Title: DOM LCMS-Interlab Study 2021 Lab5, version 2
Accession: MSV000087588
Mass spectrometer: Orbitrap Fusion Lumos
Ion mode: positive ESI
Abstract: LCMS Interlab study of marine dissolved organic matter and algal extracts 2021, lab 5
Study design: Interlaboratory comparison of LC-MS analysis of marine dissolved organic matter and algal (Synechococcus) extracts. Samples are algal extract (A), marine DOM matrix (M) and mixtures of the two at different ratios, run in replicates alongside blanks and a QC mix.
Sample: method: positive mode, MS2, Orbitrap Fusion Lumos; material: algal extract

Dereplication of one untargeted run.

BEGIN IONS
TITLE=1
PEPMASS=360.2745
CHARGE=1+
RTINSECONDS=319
109.101 7 C8H13+
114.127 100 C7H16N+
154.122 39 C9H16NO+
172.133 5 C9H18NO2+
228.160 13 C12H22NO3+
229.143 7 C12H21O4+
246.170 72 C12H24NO4+
360.275 30 precursor
END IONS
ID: C19H38NO5+; most likely C19H37NO5 as [M+H]+. No structure assigned.

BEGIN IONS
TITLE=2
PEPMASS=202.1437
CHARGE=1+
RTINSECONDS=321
55.054 93 C4H7+
56.057 21
67.054 17 C5H7+
79.054 21 C6H7+
81.070 17 C6H9+
83.085 48 C6H11+
84.089 25
97.101 100 C7H13+
98.104 52
107.085 40 C8H11+ (loss of C2H9NO3)
108.089 43
125.096 87 C8H13O+ (loss of C2H7NO2)
126.099 55
136.084 25
143.126 18
154.094 22
171.121 94
175.112 16
END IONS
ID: Ion formula C10H20NO3+; adduct and structure open.

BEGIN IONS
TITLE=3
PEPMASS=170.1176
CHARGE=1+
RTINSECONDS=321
55.054 100 C4H7+
56.057 26
72.044 99 C3H6NO+ (loss of C6H10O)
79.054 16 C6H7+ (loss of C3H9NO2)
80.057 17
81.070 21 C6H9+ (loss of C3H7NO2)
83.085 51 C6H11+ (loss of C3H5NO2)
84.089 27
89.071 75
97.101 18 C7H13+ (loss of C2H3NO2)
98.104 28
107.085 17 C8H11+ (loss of CH5NO2)
108.089 24
125.096 15 C8H13O+ (loss of CH3NO)
126.099 26
128.062 18
143.085 18
156.093 29
END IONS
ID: Ion formula C9H16NO2+; adduct and structure open. Possibly formed in the source.

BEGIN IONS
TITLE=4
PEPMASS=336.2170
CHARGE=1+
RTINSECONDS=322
162.055 7 C9H8NO2+
180.138 9 C11H18NO+
190.050 3
207.076 10
208.060 12 C10H10NO4+
222.185 22 C14H24NO+
258.185 4 C17H24NO+ (loss of C2H6O3)
276.172 4
276.196 5 C17H26NO2+ (loss of C2H4O2)
286.180 15 C18H24NO2+ (loss of CH6O2)
290.211 9 C18H28NO2+ (loss of CH2O2)
304.191 12 C18H26NO3+ (loss of CH4O)
318.171 5
318.206 68 C19H28NO3+ (loss of H2O)
319.129 3
336.217 100 precursor
END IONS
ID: C19H30NO4+; most likely C19H29NO4 as [M+H]+. No structure assigned.

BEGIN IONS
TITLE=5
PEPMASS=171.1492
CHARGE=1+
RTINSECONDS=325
55.054 29 C4H7+
72.044 100 C3H6NO+ (loss of C6H13N)
83.085 29 C6H11+ (loss of C3H8N2O)
89.071 76 C3H9N2O+ (loss of C6H10)
171.149 78 precursor
END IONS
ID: C9H19N2O+; most likely C9H18N2O as [M+H]+. No structure assigned.
Candidates for C9H18N2O [M+H]+, with the chance of each: 0.28 3-Cyclohexyl-1,1-dimethylurea, CN(C)C(=O)NC1CCCCC1 | 0.72 something else

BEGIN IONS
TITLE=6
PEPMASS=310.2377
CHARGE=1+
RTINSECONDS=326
67.054 3 C5H7+
72.044 3 C3H6NO+
72.080 6 C4H10N+
81.070 4 C6H9+
109.064 5 C7H9O+
109.101 4 C8H13+
111.044 3 C6H7O2+
123.080 3 C8H11O+
138.128 10 C9H16N+
158.096 3 C11H12N+
191.107 3
195.092 7
247.132 4
292.154 6
292.191 6
292.227 43 C18H30NO2+ (loss of H2O)
293.138 3
310.237 100 precursor
END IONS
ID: Ion formula C18H32NO3+; adduct and structure open.

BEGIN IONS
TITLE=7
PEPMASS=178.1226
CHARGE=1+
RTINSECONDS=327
91.054 1 C7H7+ (loss of C4H9NO)
93.057 7 C6H7N+•
94.065 1 C6H8N+ (loss of C5H8O)
106.065 3 C7H8N+ (loss of C4H8O)
107.073 5 C7H9N+•
120.044 2 C7H6NO+ (loss of C4H10)
122.060 1 C7H8NO+ (loss of C4H8)
122.096 1 C8H12N+ (loss of C3H4O)
134.060 3 C8H8NO+ (loss of C3H8)
134.096 1 C9H12N+ (loss of C2H4O)
135.068 17 C8H9NO+•
135.104 2 C9H13N+•
136.076 2 C8H10NO+ (loss of C3H6)
136.112 2 C9H14N+ (loss of C2H2O)
148.076 1 C9H10NO+ (loss of C2H6)
150.091 2 C9H12NO+ (loss of C2H4)
150.128 1 C10H16N+ (loss of CO)
178.122 100 precursor
END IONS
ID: Ion formula C11H16NO+; adduct and structure open.

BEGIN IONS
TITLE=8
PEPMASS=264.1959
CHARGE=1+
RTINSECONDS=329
70.028 5 C3H4NO+
120.081 2 C8H10N+
136.112 2 C9H14N+
148.095 2
150.127 2 C10H16N+
164.143 5 C11H18N+
171.055 6
175.086 2
176.090 7
191.070 3
195.091 7
204.175 6 C14H22N+ (loss of C2H4O2)
218.190 36 C15H24N+ (loss of CH2O2)
232.169 18 C15H22NO+ (loss of CH4O)
246.149 5
246.185 38 C16H24NO+ (loss of H2O)
247.133 2
264.196 100 precursor
END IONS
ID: C16H26NO2+; most likely C16H25NO2 as [M+H]+. No structure assigned.
Candidates for C16H25NO2 [M+H]+, with the chance of each: 0.15 Lycodoline, CC1CC2CC(=O)C3CCCN4CCCC2(O)C34C1 | 0.11 Fawcettimine, CC1CC2CC(=O)C3CCCN4CCCC23C4(O)C1 | 0.04 CC1CCC2(O)N3CCCC4C(=O)CC1C42CCC3 | 0.03 CC1CC2CC3OC24C(O)CCN2CCCC3C24C1 | 0.67 something else

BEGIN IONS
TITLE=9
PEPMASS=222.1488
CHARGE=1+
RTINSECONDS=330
58.065 15 C3H8N+
91.054 11 C7H7+
93.070 5 C7H9+
106.065 8 C7H8N+
108.044 6 C6H6NO+
119.049 15 C8H7O+
120.080 10 C8H10N+
134.096 18 C9H12N+ (loss of C4H8O2)
135.044 10 C8H7O2+ (loss of C5H13N)
163.039 9
176.107 9 C11H14NO+ (loss of C2H6O)
176.143 29 C12H18N+ (loss of CH2O2)
178.122 12 C11H16NO+ (loss of C2H4O)
194.154 21 C12H20NO+ (loss of CO)
204.102 10
204.138 9 C13H18NO+ (loss of H2O)
204.174 17
222.149 100 precursor
END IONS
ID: Ion formula C13H20NO2+; adduct and structure open.

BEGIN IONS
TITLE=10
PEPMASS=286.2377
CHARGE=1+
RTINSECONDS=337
109.101 9 C8H13+
114.128 100 C7H16N+
154.123 42 C9H16NO+
172.133 92 C9H18NO2+
286.238 7 precursor
END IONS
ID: C16H32NO3+; most likely C16H31NO3 as [M+H]+. No structure assigned.

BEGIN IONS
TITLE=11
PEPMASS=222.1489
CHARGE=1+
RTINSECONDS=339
57.070 9 C4H9+
58.065 9 C3H8N+
83.049 12 C5H7O+
100.076 6 C5H10NO+
121.101 51 C9H13+
123.080 7 C8H11O+ (loss of C5H9NO)
135.104 7
145.101 4 C11H13+ (loss of C2H7NO2)
149.060 18 C9H9O2+ (loss of C4H11N)
163.112 100 C11H15O+ (loss of C2H5NO)
180.138 8 C11H18NO+ (loss of C2H2O)
204.175 69
205.122 27 C13H17O2+ (loss of NH3)
222.149 48 precursor
END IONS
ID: Ion formula C13H20NO2+; adduct and structure open.

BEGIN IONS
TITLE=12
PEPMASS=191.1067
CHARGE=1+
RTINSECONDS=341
79.054 19 C6H7+
91.054 26 C7H7+
93.070 15 C7H9+ (loss of C5H6O2)
105.070 42 C8H9+ (loss of C4H6O2)
105.963 14
107.049 39 C7H7O+ (loss of C5H8O)
107.085 16 C8H11+ (loss of C4H4O2)
109.065 84 C7H9O+ (loss of C5H6O)
117.070 20 C9H9+ (loss of C3H6O2)
119.085 22 C9H11+ (loss of C3H4O2)
131.085 30 C10H11+ (loss of C2H4O2)
133.101 16 C10H13+ (loss of C2H2O2)
135.080 12 C9H11O+ (loss of C3H4O)
145.101 91 C11H13+ (loss of CH2O2)
149.096 12 C10H13O+ (loss of C2H2O)
163.112 19 C11H15O+ (loss of CO)
173.096 37 C12H13O+ (loss of H2O)
191.107 100 precursor
END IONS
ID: Ion formula C12H15O2+; adduct and structure open.

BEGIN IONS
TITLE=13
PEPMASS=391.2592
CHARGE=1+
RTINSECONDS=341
69.070 4 C5H9+
71.085 5 C5H11+
81.070 4 C6H9+
83.085 12 C6H11+
95.085 4 C7H11+
109.065 3 C7H9O+
111.080 8 C7H11O+
121.101 3 C9H13+
123.055 65 C6H7N2O+
149.023 20 C8H5O3+
149.096 3 C10H13O+
167.034 3 C8H7O4+
175.096 4 C8H15O4+
251.200 3 C16H27O2+
287.138 4
373.167 3
373.247 6 C22H33N2O3+ (loss of H2O)
391.259 100 precursor
END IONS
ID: C22H35N2O4+; most likely C22H34N2O4 as [M+H]+. No structure assigned.

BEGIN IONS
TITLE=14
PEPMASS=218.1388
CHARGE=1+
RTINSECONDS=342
79.054 6 C6H7+
81.070 9 C6H9+
95.085 19 C7H11+
105.070 16 C8H9+
123.080 78 C8H11O+ (loss of C2H9NO3)
133.065 5 C9H9O+ (loss of CH11NO3)
141.091 5 C8H13O2+ (loss of C2H7NO2)
151.075 100 C9H11O2+ (loss of CH9NO2)
169.086 5 C9H13O3+ (loss of CH7NO)
183.101 21 C10H15O3+ (loss of H2O + NH3)
187.096 5 C9H15O4+ (loss of CH5N)
201.112 8 C10H17O4+ (loss of NH3)
END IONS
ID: Ion formula C10H20NO4+; adduct and structure open.

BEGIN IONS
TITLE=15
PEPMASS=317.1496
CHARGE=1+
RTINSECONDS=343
152.071 10 C8H10NO2+
155.070 5 C8H11O3+
197.128 9 C10H17N2O2+
229.133 100 C14H17N2O+ (loss of C3H4O3)
243.149 6 C15H19N2O+ (loss of C2H2O3)
255.149 9 C16H19N2O+ (loss of CH2O3)
257.128 80 C15H17N2O2+ (loss of C2H4O2)
261.159 4 C15H21N2O2+ (loss of C2O2)
271.144 40 C16H19N2O2+ (loss of CH2O2)
285.123 8 C16H17N2O3+ (loss of CH4O)
289.155 58 C16H21N2O3+ (loss of CO)
299.139 27 C17H19N2O3+ (loss of H2O)
317.150 23 precursor
END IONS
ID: C17H21N2O4+; most likely C17H20N2O4 as [M+H]+. No structure assigned.
Candidates for C17H20N2O4 [M+H]+, with the chance of each: 0.11 CCC1=C(C)C(=O)NC1=Cc1[nH]c(C=O)c(CCC(=O)O)c1C (in silico) | 0.05 CCC1=C(C)C(=Cc2[nH]c(C=O)c(CCC(=O)O)c2C)NC1=O (in silico) | 0.84 something else

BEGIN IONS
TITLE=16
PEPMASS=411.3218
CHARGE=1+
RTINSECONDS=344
70.065 6 C4H8N+
81.069 5 C6H9+
123.080 5 C8H11O+
125.096 6 C8H13O+
125.107 7 C7H13N2+
156.138 5 C9H18NO+
159.116 4 C12H15+
170.153 8 C10H20NO+
184.169 8 C11H22NO+
193.122 5 C12H17O2+
200.163 5 C11H22NO2+
211.132 17 C12H19O3+
225.196 7 C13H25N2O+
242.174 13 C13H24NO3+
354.262 5
393.186 5
393.275 5
411.320 100 precursor
END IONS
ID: C23H43N2O4+; most likely C23H42N2O4 as [M+H]+. No structure assigned.

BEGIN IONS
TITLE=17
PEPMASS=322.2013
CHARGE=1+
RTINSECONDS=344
85.028 7 C4H5O2+
95.085 2 C7H11+
99.044 2 C5H7O2+
109.101 2 C8H13+
127.039 2 C6H7O3+
138.091 9 C8H12NO+
159.065 3 C7H11O4+
192.175 33 C13H22N+
258.113 3
286.216 2
290.138 2
290.211 1
299.062 2
304.118 3
304.154 3
304.190 7 C18H26NO3+ (loss of H2O)
304.227 8
322.201 100 precursor
END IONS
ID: Ion formula C18H28NO4+; adduct and structure open.

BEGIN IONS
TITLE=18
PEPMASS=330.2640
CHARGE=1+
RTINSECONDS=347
81.070 12 C6H9+
107.085 11 C8H11+
109.101 20 C8H13+
126.128 12 C8H16N+
128.143 12 C8H18N+
142.159 25 C9H20N+
144.138 100 C8H18NO+
153.091 12 C9H13O2+
155.107 15 C9H15O2+
172.133 14 C9H18NO2+
173.117 28 C9H17O3+
202.081 30
202.144 12 C10H20NO3+
212.164 15 C12H22NO2+
234.185 17 C15H24NO+ (loss of C3H12O3)
252.196 12 C15H26NO2+ (loss of C3H10O2)
270.206 19 C15H28NO3+ (loss of C3H8O)
330.264 72 precursor
END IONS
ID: C18H36NO4+; most likely C18H35NO4 as [M+H]+. No structure assigned.

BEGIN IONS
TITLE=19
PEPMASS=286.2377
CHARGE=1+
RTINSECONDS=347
95.085 15 C7H11+
97.101 10 C7H13+
140.107 41 C8H14NO+
158.118 100 C8H16NO2+
286.238 4 precursor
END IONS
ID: C16H32NO3+; most likely C16H31NO3 as [M+H]+. No structure assigned.

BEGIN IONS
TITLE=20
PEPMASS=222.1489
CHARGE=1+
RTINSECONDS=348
58.065 13 C3H8N+
91.054 9 C7H7+
93.070 6 C7H9+
106.065 6 C7H8N+
119.049 12 C8H7O+
120.081 22 C8H10N+
134.096 6 C9H12N+ (loss of C4H8O2)
135.044 9 C8H7O2+ (loss of C5H13N)
135.117 20 C10H15+ (loss of C3H5NO2)
145.101 6 C11H13+ (loss of C2H7NO2)
162.128 5 C11H16N+ (loss of C2H4O2)
163.039 6
176.143 24 C12H18N+ (loss of CH2O2)
178.122 9 C11H16NO+ (loss of C2H4O)
180.065 8
194.154 95 C12H20NO+ (loss of CO)
204.175 10
222.149 100 precursor
END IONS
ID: Ion formula C13H20NO2+; adduct and structure open.
